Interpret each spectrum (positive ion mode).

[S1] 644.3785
[560.3356, 252], [542.3248, 201], [341.3055, 1000] = C21H41O3+
[276.0636, 41] = C10H15NO6P+, [220.0377, 102] = C7H11NO5P+, [206.1025, 59] = C8H16NO5+
[188.0921, 296] = C8H14NO4+, [170.0812, 52] = C8H12NO3+, [152.0708, 133] = C8H10NO2+
[140.0708, 160] = C7H10NO2+, [134.0603, 56] = C8H8NO+, [122.0604, 221] = C7H8NO+
[106.0657, 83] = C7H8N+, [95.0861, 39]
What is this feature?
Ion C29H59NO12P+, likely [M+H]+ of C29H58NO12P; structure open. (p = 0.91). Retention time: 6.2 min.
Chance of each structure for C29H58NO12P [M+H]+: CCCCCCCCCCCCCCCCCC(=O)OCC(O)COP(=O)(O)OCCNCC1(O)OCC(O)C(O)C1O (0.32); CCCCCCCCCCCCCCCCCC(=O)OC(CO)COP(=O)(O)OCCNCC1(O)OCC(O)C(O)C1O (0.17); other (0.51)

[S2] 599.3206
[339.2898, 1000] = C21H39O3+, [265.2535, 62] = C18H33O+, [155.0107, 272] = C3H8O5P+
[135.1171, 67] = C10H15+, [121.1018, 64] = C9H13+, [109.1016, 50] = C8H13+
[98.9848, 107] = H4O4P+, [97.1019, 57] = C7H13+, [95.0861, 80] = C7H11+
[93.0707, 38], [83.0862, 65] = C6H11+, [81.0708, 69] = C6H9+
Which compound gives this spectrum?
[M+H]+ of LPI 18:1, C27H51O12P. (p = 0.94). Retention time: 6.3 min.

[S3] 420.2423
[402.2310, 325], [384.2212, 350] = C20H34NO4S+ (2 H2O lost), [356.2262, 80] = C19H34NO3S+ (CH2O2 + H2O lost)
[277.2168, 360] = C18H29O2+, [259.2062, 131] = C18H27O+, [241.1965, 75] = C18H25+
[135.1171, 179] = C10H15+, [133.1022, 79] = C10H13+, [126.0224, 1000] = C2H8NO3S+
[121.1017, 325] = C9H13+, [107.0864, 108] = C8H11+, [95.0862, 131] = C7H11+
[93.0705, 127] = C7H9+, [81.0707, 156] = C6H9+
What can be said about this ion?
Ion C20H38NO6S+, likely [M+H]+ of C20H37NO6S; structure open. (p = 0.82). Retention time: 6.6 min.

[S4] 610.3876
[610.3872, 235] = C33H57NO7P+ (precursor), [592.3773, 75] = C33H55NO6P+ (H2O lost), [272.1049, 1000] = C16H16O4+•
[192.1385, 967] = C12H18NO+, [174.1280, 501] = C12H16N+, [148.1123, 60] = C10H14N+
What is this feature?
Ion C33H57NO7P+; neutral C33H56NO7P, RDBE 7; structure open. Retention time: 6.8 min.

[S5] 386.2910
[148.0606, 920] = C5H10NO4+, [130.0502, 1000] = C5H8NO3+, [102.0555, 293] = C4H8NO2+
[95.0862, 52] = C7H11+, [84.0451, 512] = C4H6NO+, [83.0862, 32] = C6H11+
[81.0705, 41] = C6H9+
Which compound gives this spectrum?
Level 2: C21H39NO5 | [M+H]+ | C(CCC)CCCCCCCCCCCC(=O)NC(CCC(=O)O)C(=O)O Branching and double-bond position are not determined by this spectrum. Retention time: 7.0 min.

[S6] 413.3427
[413.3408, 207] = C28H45O2+ (precursor), [395.3314, 1000] = C28H43O+ (H2O lost), [377.3224, 233] = C28H41+ (2 H2O lost)
[303.2689, 119] = C21H35O+, [242.2845, 205], [227.1440, 155] = C16H19O+
[155.0856, 245] = C12H11+, [131.0860, 321] = C10H11+, [119.0859, 151] = C9H11+
[109.1018, 102] = C8H13+, [105.0704, 353] = C8H9+, [97.1020, 161] = C7H13+
[95.0862, 147] = C7H11+, [93.0707, 115] = C7H9+
What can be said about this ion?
Ion formula C28H45O2+; adduct and structure open. (p = 1.00). Retention time: 7.4 min.
Chance of each structure for C28H44O2 [M+H]+: 1alpha-hydroxyvitamin D2, C=C1C(=CC=C2CCCC3(C)C2CCC3C(C)C=CC(C)C(C)C)CC(O)CC1O (0.20); CC(C)CCCC(C)C1CCC2C3CC(=O)C45CC4C(=O)CCC5(C)C3CCC12C (0.04); other (0.76)

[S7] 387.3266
[243.2111, 1000] = C18H27+, [187.1485, 456] = C14H19+, [175.1484, 275] = C13H19+
[173.1329, 482] = C13H17+, [161.1328, 540] = C12H17+, [159.1169, 304] = C12H15+
[145.1017, 370] = C11H13+, [131.0856, 367] = C10H11+, [119.0858, 394] = C9H11+
[109.1017, 667] = C8H13+, [107.0861, 305] = C8H11+, [105.0705, 621] = C8H9+
[95.0862, 663] = C7H11+, [83.0863, 457] = C6H11+
Which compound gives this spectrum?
Ion formula probably C26H43O2+. (p = 0.54). Retention time: 7.8 min.

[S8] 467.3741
[207.1747, 871] = C14H23O+, [189.1641, 1000] = C14H21+, [165.1638, 121] = C12H21+
[147.1170, 193] = C11H15+, [133.1015, 346] = C10H13+, [123.1172, 244] = C9H15+
[121.1016, 126] = C9H13+, [119.0860, 181] = C9H11+, [109.1016, 287] = C8H13+
[107.0861, 168] = C8H11+, [97.1018, 236] = C7H13+, [95.0861, 254] = C7H11+
[83.0862, 135] = C6H11+, [81.0706, 220] = C6H9+
Best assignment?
Level 4: C28H51O5+. Retention time: 8.5 min.

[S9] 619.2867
[619.2886, 131] = C27H49NaO12P+ (precursor), [337.2738, 258] = C19H38NaO3+, [307.7139, 31]
[283.0193, 1000] = C6H13NaO9P+, [265.0101, 69] = C6H11NaO8P+, [203.0535, 52] = C6H12NaO6+
[95.0859, 69] = C7H11+, [81.0708, 62] = C6H9+
Best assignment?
[M+Na]+ of LPI 18:2, C27H49O12P. (p = 0.91). Retention time: 8.6 min.

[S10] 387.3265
[387.3264, 282] = C26H43O2+ (precursor), [369.3159, 1000] = C26H41O+ (H2O lost), [257.1899, 133]
[201.1278, 251] = C14H17O+, [189.1278, 238] = C13H17O+, [175.1123, 222] = C12H15O+
[159.0811, 92] = C11H11O+, [147.0807, 135] = C10H11O+, [145.0650, 162] = C10H9O+
[133.0652, 209] = C9H9O+, [131.0857, 95] = C10H11+, [109.1017, 135] = C8H13+
[95.0862, 127] = C7H11+, [81.0707, 92] = C6H9+
Best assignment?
Ion formula C26H43O2+; adduct and structure open. (p = 0.94). Retention time: 8.6 min.

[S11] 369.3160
[369.3159, 1000] = C26H41O+ (precursor), [313.2518, 55], [283.2423, 90]
[201.1280, 141] = C14H17O+, [189.1279, 113] = C13H17O+, [175.1121, 111] = C12H15O+
[147.0809, 73] = C10H11O+, [145.0653, 76] = C10H9O+, [133.0651, 96] = C9H9O+
[109.1019, 73] = C8H13+, [107.0860, 56] = C8H11+, [105.0704, 67] = C8H9+
[95.0861, 80] = C7H11+, [81.0707, 55] = C6H9+
What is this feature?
Ion formula C26H41O+; adduct and structure open. This ion alone may not settle the call. (p = 0.91). Retention time: 8.7 min.

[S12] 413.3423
[413.3427, 429] = C28H45O2+ (precursor), [395.3316, 495] = C28H43O+ (H2O lost), [307.7327, 40]
[241.1590, 74] = C17H21O+, [229.1589, 49], [227.1439, 74] = C16H19O+
[215.1429, 128], [213.1279, 67] = C15H17O+, [201.1279, 84] = C14H17O+
[191.1070, 1000] = C12H15O2+, [175.1121, 343] = C12H15O+, [173.0964, 763] = C12H13O+
[97.1019, 41] = C7H13+, [81.0705, 39]
What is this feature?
Ion C28H45O2+, likely [M+H]+ of C28H44O2; structure open. (p = 0.96). Retention time: 9.8 min.
Chance of each structure for C28H44O2 [M+H]+: CC(C)C(C)CCC(C)C1CCC2C3=C(CCC21C)C1(C)CCC(O)CC1=CC3=O (in silico) (0.20); other (0.80)

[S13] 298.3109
[298.3109, 1000] = C19H40NO+ (precursor), [184.8893, 112], [172.1699, 141] = C10H22NO+
[163.0329, 9], [136.0218, 10], [85.1018, 16] = C6H13+
[82.9458, 8], [76.9342, 10], [76.9290, 12]
Best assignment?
Ion formula C19H40NO+; adduct and structure open. (p = 0.99). Retention time: 10.1 min.
Chance of each structure for C19H39NO [M+H]+: N-(7-methyloctyl)decanamide, CCCCCCCCCC(=O)NCCCCCCC(C)C (0.16); N-nonyldecanamide, CCCCCCCCCNC(=O)CCCCCCCCC (0.06); 8-methyl-N-(7-methyloctyl)nonanamide, CC(C)CCCCCCNC(=O)CCCCCCC(C)C (0.05); other (0.73)

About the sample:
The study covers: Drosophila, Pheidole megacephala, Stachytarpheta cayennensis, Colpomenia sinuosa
Mass spectrometer: Q Exactive
Material: insect
Method: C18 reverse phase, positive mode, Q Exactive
Latitude and longitude as deposited: 21.63 N, 158.04 W
Extract: methanol-water (4:1)
Dataset: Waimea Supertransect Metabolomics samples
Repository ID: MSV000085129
